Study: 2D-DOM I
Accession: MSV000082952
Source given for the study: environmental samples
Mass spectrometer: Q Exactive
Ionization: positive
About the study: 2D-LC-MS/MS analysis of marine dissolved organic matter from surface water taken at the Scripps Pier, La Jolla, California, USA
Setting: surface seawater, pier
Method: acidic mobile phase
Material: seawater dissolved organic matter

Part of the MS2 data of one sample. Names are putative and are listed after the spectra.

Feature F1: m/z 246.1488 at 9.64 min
111.0443(100.0) <C6H7O2+>
94.0656(34.5) <C6H8N+>
146.0600(24.4) <C9H8NO+>
246.1487(22.3) <precursor>
186.0913(21.8) <C12H12NO+>
204.1019(21.4) <C12H14NO2+>
158.0964(9.3) <C11H12N+>
176.1069(2.0)
Feature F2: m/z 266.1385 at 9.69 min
224.0918(100.0) <C11H14NO4+>
196.0606(52.7) <C9H10NO4+>
266.1396(22.2) <precursor>
225.0421(4.8)
109.1016(3.3)
249.1847(3.0)
212.9102(2.2)
Feature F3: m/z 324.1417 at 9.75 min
155.0314(100.0) <C5H8NaO4+>
277.1413(68.4)
123.1172(48.5) <C9H15+>
324.1418(31.9) <precursor>
301.0612(26.8)
81.0704(9.1) <C6H9+>
289.2163(7.5)
279.1203(6.3) <C13H20NaO5+>
306.2092(6.1)
120.0383(5.9)
157.0445(5.9)
143.0502(5.5) <C10H7O+>
122.0733(5.3)
Feature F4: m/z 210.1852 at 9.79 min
210.1853(100.0) <precursor>
128.1072(62.9) <C7H14NO+>
83.0861(17.6) <C6H11+>
Feature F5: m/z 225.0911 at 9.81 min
197.0962(100.0) <C14H13O+>
165.0701(34.1) <C13H9+>
105.0340(33.3) <C7H5O+>
225.0912(27.2) <precursor>
149.1328(12.3)
207.1171(12.1)
95.0861(8.2)
189.1646(6.7)
109.1017(6.0)
107.0861(5.0)
95.0134(4.8) <C5H3O2+>
207.1746(4.6)
169.1050(4.3)
121.1016(4.1)
81.0703(3.9)
133.1014(3.8)
96.0166(3.8)
123.1171(3.1)
147.1169(3.1)
93.0707(2.9)
192.0935(2.8)
119.0857(2.7)
Feature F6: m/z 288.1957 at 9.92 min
167.1432(100.0) <C11H19O+>
242.1904(38.9) <C17H24N+>
260.2010(23.2) <C17H26NO+>
185.1536(8.7) <C11H21O2+>
113.0601(8.5) <C6H9O2+>
200.1434(7.0) <C14H18N+>
125.0964(6.0) <C8H13O+>
214.1582(5.7)
122.0605(4.5) <C7H8NO+>
149.1326(4.5) <C11H17+>
104.0498(3.9)
109.1015(3.4)
107.0860(3.2)
95.0860(2.7)
83.0860(2.5)
218.1536(2.4)
93.0703(2.2)
111.0808(2.2)
141.0910(2.2)
121.1013(2.2)
123.1172(2.0)
Feature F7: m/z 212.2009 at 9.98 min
212.2010(100.0) <precursor>
83.0498(51.0) <C5H7O+>
130.1592(42.6) <C8H20N+>
120.0810(4.2)
195.1003(2.8)
91.0550(2.2) <C7H7+>
88.9534(1.7)
156.1387(1.6)
118.0653(1.5)
109.0650(1.3)
92.0583(1.3)
197.1032(1.1)
Feature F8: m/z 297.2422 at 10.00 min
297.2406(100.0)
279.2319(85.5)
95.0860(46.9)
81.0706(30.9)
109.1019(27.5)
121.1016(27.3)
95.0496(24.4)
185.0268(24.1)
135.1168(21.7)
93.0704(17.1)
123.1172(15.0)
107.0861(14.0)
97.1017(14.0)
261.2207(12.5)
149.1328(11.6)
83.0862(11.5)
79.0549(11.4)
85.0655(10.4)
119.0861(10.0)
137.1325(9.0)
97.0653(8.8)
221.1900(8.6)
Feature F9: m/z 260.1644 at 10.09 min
111.0444(100.0) <C6H7O2+>
94.0657(42.4) <C6H8N+>
260.1644(18.8) <precursor>
204.1020(17.1) <C12H14NO2+>
146.0601(14.3) <C9H8NO+>
186.0914(14.1) <C12H12NO+>
158.0965(5.5) <C11H12N+>
Feature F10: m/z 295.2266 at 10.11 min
277.2162(100.0) <C18H29O2+>
249.2212(43.5) <C17H29O+>
295.2261(32.3) <precursor>
149.1325(26.8) <C11H17+>
109.1015(21.4) <C8H13+>
95.0860(21.0) <C7H11+>
121.1014(17.6) <C9H13+>
135.1169(15.9) <C10H15+>
231.2108(15.6) <C17H27+>
179.1432(14.9) <C12H19O+>
107.0859(14.6) <C8H11+>
81.0705(14.2) <C6H9+>
137.0962(12.9) <C9H13O+>
93.0704(11.4) <C7H9+>
123.0807(11.2) <C8H11O+>
151.1118(11.2) <C10H15O+>
165.1275(10.8) <C11H17O+>
133.1013(10.0) <C10H13+>
147.1167(8.7) <C11H15+>
119.0857(7.7) <C9H11+>
83.0861(7.3) <C6H11+>
161.1327(6.6) <C12H17+>
Feature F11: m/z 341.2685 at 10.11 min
95.0861(100.0) <C7H11+>
291.2319(76.8)
81.0705(62.8) <C6H9+>
121.1015(57.3) <C9H13+>
109.1015(50.9) <C8H13+>
135.1170(40.8) <C10H15+>
107.0860(36.2) <C8H11+>
263.2371(34.4)
149.1326(33.7) <C11H17+>
323.2626(33.6)
305.2483(32.8) <C20H33O2+>
93.0703(27.4) <C7H9+>
123.1168(26.3) <C9H15+>
163.1485(26.0) <C12H19+>
277.2522(25.9)
83.0862(22.9) <C6H11+>
97.1017(21.6) <C7H13+>
95.0164(21.1)
119.0860(17.5) <C9H11+>
133.1015(16.0) <C10H13+>
79.0550(15.8) <C6H7+>
215.1645(15.2)
Feature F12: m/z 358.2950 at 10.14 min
323.2580(100.0) <C20H35O3+>
277.2530(90.7) <C19H33O+>
95.0860(87.0) <C7H11+>
109.1016(78.2) <C8H13+>
305.2473(77.5) <C20H33O2+>
81.0706(75.5) <C6H9+>
163.1482(51.1) <C12H19+>
123.1171(43.8) <C9H15+>
135.1169(43.5) <C10H15+>
149.1325(43.3) <C11H17+>
121.1015(38.0) <C9H13+>
259.2418(32.2) <C19H31+>
267.2320(27.2) <C17H31O2+>
177.1637(24.4) <C13H21+>
83.0862(23.8) <C6H11+>
277.2172(22.7) <C18H29O2+>
249.2215(22.5) <C17H29O+>
107.0859(21.6) <C8H11+>
287.2367(20.6) <C20H31O+>
97.1018(18.2) <C7H13+>
263.2370(16.1) <C18H31O+>
137.1325(15.8) <C10H17+>
Feature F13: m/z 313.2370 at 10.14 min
277.2163(100.0) <C18H29O2+>
249.2214(21.9)
295.2271(16.1) <C18H31O3+>
231.2109(9.9) <C17H27+>
95.0859(9.8) <C7H11+>
107.0859(8.3) <C8H11+>
121.1013(8.0) <C9H13+>
81.0705(7.6) <C6H9+>
109.1015(7.1) <C8H13+>
135.1168(7.0) <C10H15+>
93.0704(6.7) <C7H9+>
137.0964(5.9) <C9H13O+>
147.1168(5.7) <C11H15+>
313.2361(5.7) <precursor>
179.1431(5.6) <C12H19O+>
149.1327(5.1) <C11H17+>
151.1119(5.0) <C10H15O+>
123.0807(4.9) <C8H11O+>
133.1010(4.9) <C10H13+>
165.1274(4.6) <C11H17O+>
83.0864(4.2) <C6H11+>
161.1325(4.1) <C12H17+>
Feature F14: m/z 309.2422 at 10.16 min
193.1225(100.0) <C12H17O2+>
309.2421(18.2) <precursor>
291.2319(15.3) <C19H31O2+>
98.9847(12.2)
109.1016(6.3) <C8H13+>
95.0861(6.2) <C7H11+>
95.0497(6.1) <C6H7O+>
81.0705(6.0) <C6H9+>
291.1957(5.1)
121.1016(3.9)
93.0704(3.9)
107.0858(3.5)
99.0810(3.1)
135.1170(2.8)
83.0862(2.5)
97.0653(2.4)
249.2224(2.3)
79.0549(2.1)
Feature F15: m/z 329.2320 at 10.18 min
99.0446(100.0) <C5H7O2+>
131.0705(29.0) <C6H11O3+>
163.1481(15.4) <C12H19+>
95.0862(14.3) <C7H11+>
81.0706(11.4) <C6H9+>
109.1013(10.3) <C8H13+>
117.0550(9.8) <C5H9O3+>
83.0861(9.4) <C6H11+>
121.1017(9.1) <C9H13+>
97.1017(8.0) <C7H13+>
107.0860(7.8) <C8H11+>
181.1592(7.5) <C12H21O+>
279.1963(6.5) <C17H27O3+>
123.1172(5.5) <C9H15+>
311.1651(5.5)
135.1171(5.2) <C10H15+>
97.0652(5.2) <C6H9O+>
85.0656(5.1) <C5H9O+>
93.0704(4.9) <C7H9+>
293.2405(4.9)
125.0963(4.6) <C8H13O+>
311.2503(4.6)
Feature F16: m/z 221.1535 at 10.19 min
165.0911(100.0) <C10H13O2+>
137.0598(49.5) <C8H9O2+>
221.1538(25.0) <precursor>
137.0961(21.8) <C9H13O+>
151.0754(21.5) <C9H11O2+>
165.0547(18.4)
119.0858(17.2) <C9H11+>
193.1223(15.9) <C12H17O2+>
147.0804(15.6) <C10H11O+>
125.0599(6.1) <C7H9O2+>
175.1483(5.2) <C13H19+>
175.1120(5.1) <C12H15O+>
151.1118(4.6) <C10H15O+>
206.1089(4.6)
133.1012(3.8)
91.0544(3.7)
161.0959(3.6)
203.1434(3.6)
105.0703(3.5)
123.0807(3.4)
121.1012(2.4)
179.1432(2.3)
Feature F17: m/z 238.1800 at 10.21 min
165.0910(100.0) <C10H13O2+>
221.1533(53.9) <C14H21O2+>
151.0756(21.5) <C9H11O2+>
137.0961(9.3) <C9H13O+>
137.0598(8.9) <C8H9O2+>
Feature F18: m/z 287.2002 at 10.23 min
85.0654(100.0) <C5H9O+>
251.1794(48.1) <C19H23+>
209.1324(37.3) <C16H17+>
211.1481(30.4) <C16H19+>
175.0155(28.9)
169.1012(27.2) <C13H13+>
269.1899(26.0) <C19H25O+>
225.1638(12.5) <C17H21+>
227.1789(6.6) <C17H23+>
227.1431(5.6) <C16H19O+>
183.1167(5.3) <C14H15+>
185.1328(5.0) <C14H17+>
167.0854(4.2)
143.0855(3.7)
181.1011(3.6)
159.1167(3.2)
199.1481(3.1)
157.1013(2.8)
287.1964(2.7)
171.1173(2.1)
141.0700(2.0)
Feature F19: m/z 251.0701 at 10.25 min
167.0856(100.0) <C13H11+>
223.0753(92.6) <C15H11O2+>
195.0804(72.3) <C14H11O+>
178.0778(16.9) <C14H10+•>
251.0702(16.2) <precursor>
179.0857(14.7) <C14H11+>
233.0599(14.7)
205.0638(10.6)
82.9899(8.6)
181.0654(8.3) <C13H9O+>
233.1909(6.8)
165.0696(6.4) <C13H9+>
153.0699(6.1) <C12H9+>
152.0619(5.9)
194.0731(5.7)
177.0703(5.6) <C14H9+>
109.1014(4.6)
145.0284(4.0) <C9H5O2+>
109.0650(3.7)
105.0339(3.6) <C7H5O+>
121.1013(3.5)
110.0685(3.4)
Feature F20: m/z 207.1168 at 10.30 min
179.0856(100.0) <C14H11+>
207.1172(16.7) <precursor>
178.0779(14.9) <C14H10+•>
165.0699(9.3) <C13H9+>
165.1139(2.5)
Feature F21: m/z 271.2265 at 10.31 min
271.2282(100.0) <precursor>
95.0861(63.8) <C7H11+>
81.0705(50.2) <C6H9+>
97.1017(45.8) <C7H13+>
85.0654(45.7) <C5H9O+>
83.0862(45.0) <C6H11+>
109.1016(40.8) <C8H13+>
217.1952(36.2) <C16H25+>
99.0809(28.5) <C6H11O+>
123.1172(27.2) <C9H15+>
111.1173(26.7) <C8H15+>
135.1170(26.5) <C10H15+>
121.1015(22.4) <C9H13+>
137.1326(21.2) <C10H17+>
235.2057(18.7) <C16H27O+>
133.1013(18.5) <C10H13+>
147.1168(16.6) <C11H15+>
161.1326(16.4)
225.2215(15.9)
207.2109(15.8)
151.1480(13.4) <C11H19+>
93.0704(13.0) <C7H9+>
Feature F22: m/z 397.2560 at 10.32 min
397.2565(100.0) <precursor>
365.2301(93.5) <C19H34NaO5+>
379.3144(16.8)
Feature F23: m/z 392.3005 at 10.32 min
127.0756(100.0) <C7H11O2+>
311.2218(68.0) <C18H31O4+>
113.0601(58.7) <C6H9O2+>
293.2111(40.2) <C18H29O3+>
199.1694(39.8) <C12H23O2+>
181.1588(36.3) <C12H21O+>
163.1482(34.6) <C12H19+>
95.0497(19.7) <C6H7O+>
265.2162(19.4) <C17H29O2+>
85.0654(19.1) <C5H9O+>
145.0862(18.5) <C7H13O3+>
131.0705(17.8) <C6H11O3+>
328.2480(16.9) <C18H34NO4+>
325.2375(15.3) <C19H33O4+>
81.0705(11.9) <C6H9+>
275.2010(10.2) <C18H27O2+>
83.0862(9.9) <C6H11+>
95.0860(9.8) <C7H11+>
112.0761(9.0)
107.0859(7.6) <C8H11+>
121.1014(6.8) <C9H13+>
111.0807(6.6) <C7H11O+>
Feature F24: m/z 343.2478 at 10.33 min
163.0755(100.0) <C10H11O2+>
105.0339(69.4) <C7H5O+>
127.0756(26.4) <C7H11O2+>
113.0600(19.2) <C6H9O2+>
163.1481(12.4) <C12H19+>
181.1587(10.2) <C12H21O+>
85.0654(8.7) <C5H9O+>
95.0497(7.6) <C6H7O+>
95.0860(7.4) <C7H11+>
83.0861(7.3) <C6H11+>
81.0705(7.3) <C6H9+>
293.2116(6.3) <C18H29O3+>
131.0703(5.7) <C6H11O3+>
265.2166(5.4) <C17H29O2+>
199.1692(5.0) <C12H23O2+>
107.0860(4.5) <C8H11+>
121.1015(4.4) <C9H13+>
97.1017(3.9)
111.0808(3.5)
109.1016(3.5)
93.0706(2.7)
275.2010(2.7)
Feature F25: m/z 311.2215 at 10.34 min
135.0442(100.0) <C8H7O2+>
113.0602(56.5) <C6H9O2+>
161.0962(47.9) <C11H13O+>
95.0861(41.9) <C7H11+>
163.1483(37.7) <C12H19+>
293.2114(34.6) <C18H29O3+>
83.0861(30.2) <C6H11+>
109.1013(27.9) <C8H13+>
81.0706(27.5) <C6H9+>
107.0860(26.8) <C8H11+>
251.1800(22.5)
275.2002(22.4) <C18H27O2+>
293.2399(21.7)
181.1589(19.0) <C12H21O+>
111.0807(18.6) <C7H11O+>
121.1015(18.4) <C9H13+>
97.1017(16.6) <C7H13+>
209.1330(16.1) <C16H17+>
234.1034(15.4)
85.0654(14.7) <C5H9O+>
265.2166(13.9) <C17H29O2+>
93.0704(13.7) <C7H9+>

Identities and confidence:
F1 (246.1488): Ion C15H20NO2+, likely [M+H]+ of C15H19NO2; structure open.
F2 (266.1385): Composition C14H20NO4+; not identified further.
F3 (324.1417): Ion C14H23NNaO6+, likely [M+Na]+ of C14H23NO6; structure open. Likely class: Fatty Acyls.
F4 (210.1852): Composition C13H24NO+; not identified further.
F5 (225.0911): Composition C15H13O2+; not identified further.
F6 (288.1957): Composition C18H26NO2+; not identified further.
F7 (212.2009): Ion C13H26NO+, likely [M+H]+ of C13H25NO; structure open. Likely class: Fatty Acyls.
Possible structures for C13H25NO [M+H]+ (probability): 0.19 CCCCCCCCNC(=O)C=C(C)C (in silico); 0.03 N,N-dibutyl-3-methylbut-2-enamide, CCCCN(CCCC)C(=O)C=C(C)C; 0.78 other
F8 (297.2422): Unknown.
F9 (260.1644): Composition C16H22NO2+; not identified further. Likely class: Benzene and substituted derivatives.
F10 (295.2266): Composition C18H31O3+; not identified further. Possibly an in-source product of F13.
F11 (341.2685): Level 3: related to FA 20:2, with +O2 (+31.9898 Da). That gives C20H36O4 ([M+H]+). The scaffold is a hypothesis.
F12 (358.2950): Ion C20H40NO4+, likely [M+NH4]+ of C20H36O4; structure open.
F13 (313.2370): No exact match. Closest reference: FA 18:2;O3 ([M+H-H2O]+ 311.2217), shifted by +2.0157 (+H2). Ion formula C18H33O4+. Reads as two more hydrogens (a reduced form). The formula is firmer than the structure.
F14 (309.2422): Composition C19H33O3+; not identified further.
F15 (329.2320): Composition C18H33O5+; not identified further.
F16 (221.1535): Composition C14H21O2+; not identified further.
F17 (238.1800): Composition C14H24NO2+; not identified further.
F18 (287.2002): Composition C19H27O2+; not identified further.
F19 (251.0701): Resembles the [M+H-H2O]+ spectrum of 2',5'-dihydroxychalcone (O=C(C=Cc1ccccc1)c1cc(O)ccc1O, m/z 223.0754); the precursor differs by +CO. That gives C16H11O3+. The formula is firmer than the structure.
F20 (207.1168): Composition C16H15+; not identified further.
F21 (271.2265): Level 3: related to the [M+H]+ ion of 12-Hydroxy lauric acid, O=C(O)CCCCCCCCCCCO, with +C4H6 (+54.0470 Da). Formula C16H30O3, [M+H]+. The link is tentative.
F22 (397.2560): Ion C20H38NaO6+, likely [M+Na]+ of C20H38O6; structure open.
F23 (392.3005): Ion C20H42NO6+, likely [M+NH4]+ of C20H38O6; structure open.
F24 (343.2478): Best ion formula, uncertain: C19H35O5+.
F25 (311.2215): Composition C18H31O4+; not identified further.
